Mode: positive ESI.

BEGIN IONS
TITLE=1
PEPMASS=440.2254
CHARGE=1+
71.8777 33
95.0852 28 C7H11+
107.0851 25 C8H11+
109.0643 22 C7H9O+
115.0381 20 C5H7O3+
123.0799 23 C8H11O+
133.1003 26 C10H13+
135.0799 23 C9H11O+
179.1060 23 C11H15O2+
189.0903 22 C12H13O2+
229.1213 21 C15H17O2+
243.1372 25 C16H19O2+
253.1211 23
267.1363 24
271.1312 21
281.1166 21
285.1477 36
299.1260 30
299.1628 24 C19H23O3+
303.1575 23 C18H23O4+
313.1415 57 C19H21O4+
317.1736 22 C19H25O4+
327.1571 35 C20H23O4+
331.1523 45 C19H23O5+
341.1367 32 C20H21O5+
345.1678 67 C20H25O5+
349.1624 24 C19H25O6+
355.1515 20 C21H23O5+
359.1470 28 C20H23O6+
363.1401 21
363.1773 27 C20H27O6+
373.1621 59 C21H25O6+
377.1956 27
391.1735 100 C21H27O7+
405.1851 53
423.1991 54 C22H31O8+
END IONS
Ion C22H34NO8+, likely [M+NH4]+ of C22H30O8; structure open. Observed at 486 s.

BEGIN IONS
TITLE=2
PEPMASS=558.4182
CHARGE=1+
57.0335 7 C3H5O+
59.0491 100 C3H7O+
115.0746 4
117.0903 50 C6H13O2+
175.1319 19 C9H19O3+
233.1733 7 C12H25O4+
558.4144 7 precursor
END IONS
PPG (9), CC(O)COC(C)COC(C)COC(C)COC(C)COC(C)COC(C)COC(C)COC(C)CO; C27H56O10, [M+NH4]+. No standard was run. Likely class: Organooxygen compounds. Observed at 486 s.
Chance of each structure for C27H56O10 [M+NH4]+: PPG (9), CC(O)COC(C)COC(C)COC(C)COC(C)COC(C)COC(C)COC(C)COC(C)CO 0.97; not listed 0.03

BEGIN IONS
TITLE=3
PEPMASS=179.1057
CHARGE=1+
57.0335 7 C3H5O+
67.0540 3
79.0538 7 C6H7+
81.0695 6 C6H9+
91.0537 12 C7H7+
93.0694 10 C7H9+
95.0486 3
95.0850 5 C7H11+
105.0693 25 C8H9+
107.0849 10 C8H11+
109.0642 4 C7H9O+
109.1006 4
119.0486 3
119.0848 14 C9H11+
121.1005 3
123.0797 48 C8H11O+
133.1005 100 C10H13+
135.1161 3
137.0590 4
137.0953 5 C9H13O+
150.0258 5
151.0274 22
151.1109 22 C10H15O+
161.0951 18 C11H13O+
161.1316 5
179.1054 30 precursor
END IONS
Ion formula C11H15O2+; adduct and structure open. Observed at 486 s.

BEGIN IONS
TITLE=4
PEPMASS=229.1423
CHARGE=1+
67.0540 8 C5H7+
69.0695 7 C5H9+
81.0694 25 C6H9+
83.0850 10 C6H11+
91.0537 12 C7H7+
93.0693 6 C7H9+
95.0850 14 C7H11+
96.0882 5
97.0643 7 C6H9O+
97.1007 4 C7H13+
105.0693 15 C8H9+
107.0848 7 C8H11+
109.0641 5 C7H9O+
109.1005 10 C8H13+
110.1039 4
119.0849 35 C9H11+
121.1005 12 C9H13+
123.0799 3
123.1161 23 C9H15+
133.1004 9 C10H13+
137.0954 21 C9H13O+
147.0796 7 C10H11O+
147.1160 90 C11H15+
157.1003 17 C12H13+
165.0901 16 C10H13O2+
165.1265 50 C11H17O+
169.0997 4
169.1212 4
175.1108 23 C12H15O+
176.1505 7
187.1105 3
193.1213 12 C12H17O2+
194.1606 3
197.1159 3
211.1312 6 C12H19O3+
229.1415 100 precursor
END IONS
Ion formula C12H21O4+; adduct and structure open. Observed at 487 s.

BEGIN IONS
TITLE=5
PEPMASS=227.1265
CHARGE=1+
57.0699 38 C4H9+
67.0540 4 C5H7+
69.0695 4 C5H9+
81.0694 9 C6H9+
83.0485 4 C5H7O+
83.0851 4 C6H11+
93.0330 5 C6H5O+
93.0693 11 C7H9+
95.0486 7 C6H7O+
95.0850 10 C7H11+
97.0642 5 C6H9O+
99.0800 5 C6H11O+
107.0849 14 C8H11+
109.1007 5 C8H13+
111.0434 100 C6H7O2+
113.0954 7 C7H13O+
115.0382 6 C5H7O3+
121.0276 5 C7H5O2+
121.1005 7 C9H13+
125.0590 14 C7H9O2+
135.0798 7 C9H11O+
135.1161 5 C10H15+
139.0382 23 C7H7O3+
139.1109 4 C9H15O+
143.0695 45 C7H11O3+
149.0953 8 C10H13O+
149.1317 8 C11H17+
153.0539 9 C8H9O3+
153.0900 4 C9H13O2+
157.0487 12 C7H9O4+
167.1058 38 C10H15O2+
171.0643 61 C8H11O4+
177.0903 5 C11H13O2+
181.1577 6
195.1007 21 C11H15O3+
209.1515 13
END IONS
Ion formula C12H19O4+; adduct and structure open. Possibly formed in the source. Observed at 487 s.

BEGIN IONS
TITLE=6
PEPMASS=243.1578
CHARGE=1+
67.0539 3
81.0694 12 C6H9+
91.0537 6 C7H7+
97.0643 4 C6H9O+
105.0693 8 C8H9+
107.0849 4 C8H11+
119.0849 7 C9H11+
121.1004 7 C9H13+
123.1161 14 C9H15+
133.1004 5 C10H13+
147.1160 64 C11H15+
157.1003 11 C12H13+
165.1265 35 C11H17O+
175.1108 19 C12H15O+
193.1213 16 C12H17O2+
211.1316 7 C12H19O3+
229.1422 100 C12H21O4+
END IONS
Ion formula C13H23O4+; adduct and structure open. Observed at 487 s.

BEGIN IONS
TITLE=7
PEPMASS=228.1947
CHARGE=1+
55.0542 14 C4H7+
67.0539 28 C5H7+
69.0695 23 C5H9+
71.0487 8 C4H7O+
81.0694 54 C6H9+
83.0850 44 C6H11+
85.0643 7 C5H9O+
91.0537 11 C7H7+
93.0694 13 C7H9+
95.0849 100 C7H11+
97.0642 14 C6H9O+
97.1006 29 C7H13+
99.0434 21 C5H7O2+
105.0693 16 C8H9+
107.0848 12 C8H11+
109.1006 66 C8H13+
111.0797 11 C7H11O+
119.0848 32 C9H11+
121.1004 16 C9H13+
123.0796 7 C8H11O+
123.1160 26 C9H15+
130.1583 44 C8H20N+
133.1004 22 C10H13+
137.0954 15
147.1160 85 C11H15+
149.1319 8 C11H17+
151.1106 6 C10H15O+
151.1472 12 C11H19+
157.1003 13
165.1265 39 C11H17O+
175.1109 21
175.1471 64 C13H19+
193.1214 9
193.1577 29 C13H21O+
211.1675 11 C13H23O2+
228.1944 25 precursor
END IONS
Ion formula C13H26NO2+; adduct and structure open. Observed at 487 s.

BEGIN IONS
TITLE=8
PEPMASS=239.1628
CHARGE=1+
57.0335 3 C3H5O+
67.0539 4 C5H7+
71.0488 5 C4H7O+
79.0538 4 C6H7+
81.0694 8 C6H9+
83.0851 4 C6H11+
93.0694 5 C7H9+
95.0850 9 C7H11+
97.0643 5 C6H9O+
105.0693 4 C8H9+
107.0849 5 C8H11+
109.1006 15 C8H13+
119.0848 7 C9H11+
121.1005 6 C9H13+
123.0797 5 C8H11O+
123.1161 5 C9H15+
125.0590 5 C7H9O2+
125.0955 3 C8H13O+
133.1005 6 C10H13+
135.1160 5 C10H15+
137.0954 5 C9H13O+
145.1004 5 C11H13+
147.1159 4 C11H15+
161.1315 12 C12H17+
163.1107 4 C11H15O+
165.0901 5 C10H13O2+
179.1062 5 C11H15O2+
179.1420 15 C12H19O+
185.1316 5 C14H17+
189.1264 5 C13H17O+
197.1525 11 C12H21O2+
207.1017 3
207.1368 18 C13H19O2+
211.1680 21 C13H23O2+
221.1522 4 C14H21O2+
239.1627 100 precursor
END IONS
Ion formula C14H23O3+; adduct and structure open. Observed at 488 s.

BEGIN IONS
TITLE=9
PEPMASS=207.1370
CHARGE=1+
81.0695 10 C6H9+
84.9592 22
89.0592 15
91.0537 10 C7H7+
93.0694 8 C7H9+
95.0850 12 C7H11+
105.0693 20 C8H9+
107.0849 9 C8H11+
109.0643 8 C7H9O+
109.1006 8 C8H13+
111.0435 21 C6H7O2+
119.0849 30 C9H11+
121.0641 6 C8H9O+
121.1005 9 C9H13+
123.0798 14 C8H11O+
133.1005 36 C10H13+
137.0590 9 C8H9O2+
137.0955 7 C9H13O+
143.9960 7
147.0797 27 C10H11O+
147.1160 36 C11H15+
149.0953 6 C10H13O+
151.0746 9 C9H11O2+
161.0952 16 C11H13O+
161.1315 27 C12H17+
165.0901 10 C10H13O2+
165.1265 10 C11H17O+
171.1159 8 C13H15+
175.0745 11
175.1107 8 C12H15O+
179.1075 7
179.1421 98 C12H19O+
189.0900 29
189.1264 22 C13H17O+
189.1625 8
207.1365 100 precursor
END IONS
Ion formula C13H19O2+; adduct and structure open. Observed at 488 s.

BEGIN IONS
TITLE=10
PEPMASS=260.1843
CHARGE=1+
81.0694 5 C6H9+
123.1161 6 C9H15+
147.1161 30 C11H15+
157.1004 5 C12H13+
165.1265 19 C11H17O+
175.1109 9 C12H15O+
193.1214 9 C12H17O2+
211.1316 9 C12H19O3+
229.1422 100 C12H21O4+
243.1578 10 C13H23O4+
END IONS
Ion formula C13H26NO4+; adduct and structure open. Observed at 489 s.

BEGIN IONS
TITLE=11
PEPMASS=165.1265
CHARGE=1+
55.0542 2
57.0335 4 C3H5O+
67.0540 13 C5H7+
69.0696 3
72.8851 3
79.0537 10 C6H7+
81.0694 30 C6H9+
83.0484 4 C5H7O+
85.0642 2
91.0538 13 C7H7+
93.0694 19 C7H9+
95.0850 14 C7H11+
97.0642 11 C6H9O+
105.0694 27 C8H9+
107.0849 16 C8H11+
109.0641 9 C7H9O+
109.1006 6 C8H13+
119.0849 27 C9H11+
121.1005 37 C9H13+
123.0799 8 C8H11O+
123.1162 7 C9H15+
137.0956 5 C9H13O+
147.1160 70 C11H15+
165.1265 100 precursor
END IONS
Ion formula C11H17O+; adduct and structure open. Likely class: Organooxygen compounds. Possibly formed in the source. Observed at 489 s.

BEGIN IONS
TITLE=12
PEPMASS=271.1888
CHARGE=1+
69.0696 3
71.0488 4
81.0695 6 C6H9+
83.0851 4
85.0643 4
93.0694 4 C7H9+
95.0850 7 C7H11+
97.0643 5 C6H9O+
105.0693 3
107.0849 4 C8H11+
109.1006 10 C8H13+
119.0847 6 C9H11+
121.1005 3
123.0799 5 C8H11O+
123.1158 3
133.1005 6 C10H13+
135.1159 5 C10H15+
137.0953 4 C9H13O+
145.1004 4 C11H13+
147.1158 4
161.0951 4
161.1315 10 C12H17+
163.1105 3
168.0882 6
175.1471 4 C13H19+
179.1056 4
179.1420 5 C12H19O+
185.1310 5 C14H17+
189.1264 4
197.1526 8 C12H21O2+
207.1367 10 C13H19O2+
211.1106 4
211.1315 3
211.1676 15 C13H23O2+
221.1520 5 C14H21O2+
239.1628 100 C14H23O3+
END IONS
Ion C15H27O4+, likely [M+H]+ of C15H26O4; structure open. Observed at 490 s.

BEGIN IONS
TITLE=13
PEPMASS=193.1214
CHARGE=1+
67.0540 12 C5H7+
69.0697 5 C5H9+
79.0538 9 C6H7+
81.0695 16 C6H9+
83.0488 3
91.0537 23 C7H7+
93.0693 15 C7H9+
95.0487 9 C6H7O+
95.0849 10 C7H11+
97.0643 14 C6H9O+
105.0693 23 C8H9+
107.0850 12 C8H11+
107.9590 2
109.0641 17 C7H9O+
109.1006 5 C8H13+
113.0588 3
119.0848 33 C9H11+
121.1008 9 C9H13+
123.0798 8 C8H11O+
129.0691 6 C10H9+
131.0851 7 C10H11+
133.0640 9 C9H9O+
133.1005 37 C10H13+
135.0433 5 C8H7O2+
135.1162 5 C10H15+
137.0954 4 C9H13O+
147.0798 7 C10H11O+
147.1160 78 C11H15+
149.0950 11 C10H13O+
151.0744 3
151.1109 5 C10H15O+
157.1003 39 C12H13+
165.1264 24 C11H17O+
175.1109 71 C12H15O+
175.1463 10
193.1213 100 precursor
END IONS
Ion formula C12H17O2+; adduct and structure open. Observed at 490 s.

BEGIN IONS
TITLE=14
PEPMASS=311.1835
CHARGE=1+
69.0696 14 C5H9+
81.0694 17 C6H9+
95.0850 14 C7H11+
97.0643 11 C6H9O+
107.0851 11 C8H11+
119.0849 11 C9H11+
121.1002 10 C9H13+
123.0796 16 C8H11O+
133.1008 11 C10H13+
135.0797 14 C9H11O+
137.0953 11 C9H13O+
145.1002 11 C11H13+
158.1168 16
159.1159 69 C12H15+
169.1000 20 C13H13+
173.0952 12
173.1317 25 C13H17+
181.0852 27 C10H13O3+
183.1158 52 C14H15+
191.1059 16 C12H15O2+
193.1003 21 C15H13+
201.1263 100 C14H17O+
211.1107 47 C15H15O+
219.1007 18
219.1360 18 C14H19O2+
229.1209 44 C15H17O2+
233.1521 43 C15H21O2+
243.1365 15 C16H19O2+
247.1316 25 C15H19O3+
251.1243 24
251.1618 12
261.1474 37 C16H21O3+
279.1220 13
279.1575 35 C16H23O4+
293.1735 13 C17H25O4+
311.1823 13 precursor
END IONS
Ion formula C17H27O5+; adduct and structure open. Observed at 491 s.

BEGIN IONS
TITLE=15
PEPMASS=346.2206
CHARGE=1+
109.1006 3
111.0434 8 C6H7O2+
137.0957 3
181.1214 4
201.1265 6 C14H17O+
202.1247 6
209.1523 9 C13H21O2+
212.1635 12 C12H22NO2+
219.1367 12 C14H19O2+
229.1214 5 C15H17O2+
237.1471 50 C14H21O3+
247.1315 15 C15H19O3+
262.1458 9
265.1420 100 C15H21O4+
279.1580 6 C16H23O4+
297.1676 7 C16H25O5+
END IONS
Ion C17H32NO6+, likely [M+NH4]+ of C17H28O6; structure open. Observed at 491 s.

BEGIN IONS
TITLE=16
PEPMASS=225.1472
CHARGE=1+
57.0699 5 C4H9+
67.0540 4 C5H7+
69.0696 6 C5H9+
81.0695 11 C6H9+
83.0851 4 C6H11+
85.0643 7 C5H9O+
91.0537 6 C7H7+
93.0693 6 C7H9+
95.0486 5 C6H7O+
95.0850 12 C7H11+
99.0799 5 C6H11O+
101.0228 5 C4H5O3+
105.0694 7 C8H9+
107.0850 7 C8H11+
109.0643 6 C7H9O+
109.1006 6 C8H13+
115.0383 4 C5H7O3+
119.0849 8 C9H11+
121.1005 5 C9H13+
123.0797 7 C8H11O+
123.1162 5 C9H15+
133.1005 9 C10H13+
137.0954 4 C9H13O+
147.1160 23 C11H15+
151.0756 4
151.1110 100 C10H15O+
161.1317 5 C12H17+
165.0902 8 C10H13O2+
165.1266 31 C11H17O+
175.1109 10 C12H15O+
179.1422 6 C12H19O+
189.1264 5 C13H17O+
193.0851 5
193.1214 27 C12H17O2+
207.1367 9 C13H19O2+
225.1474 11 precursor
END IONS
Ion formula C13H21O3+; adduct and structure open. Observed at 491 s.

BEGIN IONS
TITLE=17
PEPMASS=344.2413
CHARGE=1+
81.0694 6 C6H9+
89.0592 7
93.0694 8 C7H9+
95.0487 6 C6H7O+
95.0850 17 C7H11+
97.0644 9 C6H9O+
107.0850 8 C8H11+
109.0644 7 C7H9O+
109.1007 10 C8H13+
119.0847 6 C9H11+
123.0799 8 C8H11O+
127.0748 6 C7H11O2+
133.1007 8 C10H13+
137.0952 7 C9H13O+
139.0742 6 C8H11O2+
147.1163 7 C11H15+
155.1057 25 C9H15O2+
189.0907 6 C12H13O2+
189.1262 7 C13H17O+
193.1218 6
207.1003 7
217.1213 12
245.1154 8
249.1473 14 C15H21O3+
259.1683 10 C17H23O2+
263.1258 6
267.1194 7
267.1574 7 C15H23O4+
277.1425 16
277.1781 100 C17H25O3+
284.1313 6
291.1933 14 C18H27O3+
295.1525 14
295.1888 11 C17H27O4+
309.1682 11
309.2047 12 C18H29O4+
END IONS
Ion C18H34NO5+, likely [M+NH4]+ of C18H30O5; structure open. Observed at 492 s.

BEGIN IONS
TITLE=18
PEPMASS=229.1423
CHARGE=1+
55.0543 13 C4H7+
67.0540 22 C5H7+
69.0697 21 C5H9+
81.0695 50 C6H9+
83.0851 17 C6H11+
91.0537 22 C7H7+
93.0694 17 C7H9+
95.0850 42 C7H11+
96.0883 22
105.0694 26 C8H9+
107.0849 20 C8H11+
109.0644 16 C7H9O+
109.1006 70 C8H13+
110.1039 13
119.0849 71 C9H11+
121.1008 15 C9H13+
123.1161 46 C9H15+
133.1004 76 C10H13+
137.0955 55 C9H13O+
147.1160 80 C11H15+
151.1110 64 C10H15O+
157.1006 13 C12H13+
161.0954 16 C11H13O+
165.0906 23 C10H13O2+
165.1265 52 C11H17O+
175.1107 25 C12H15O+
176.1507 32
179.1058 35 C11H15O2+
183.1163 13
183.1371 17 C11H19O2+
193.1212 22 C12H17O2+
194.1609 13
197.1160 18 C11H17O3+
201.1255 17
211.1313 100 C12H19O3+
229.1419 94 precursor
END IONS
Ion formula C12H21O4+; adduct and structure open. Observed at 492 s.

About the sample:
Listed for the study as a whole: environmental samples, Synechococcus
MS platform: Q Exactive Plus
Preparation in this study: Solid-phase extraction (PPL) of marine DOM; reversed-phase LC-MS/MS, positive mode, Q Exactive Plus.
This injection: method: positive mode MS2, Q Exactive Plus; material: marine dissolved organic matter mixed with algal extract
Dataset: DOM Inter-Laboratory-LCMS-2021-Lab030
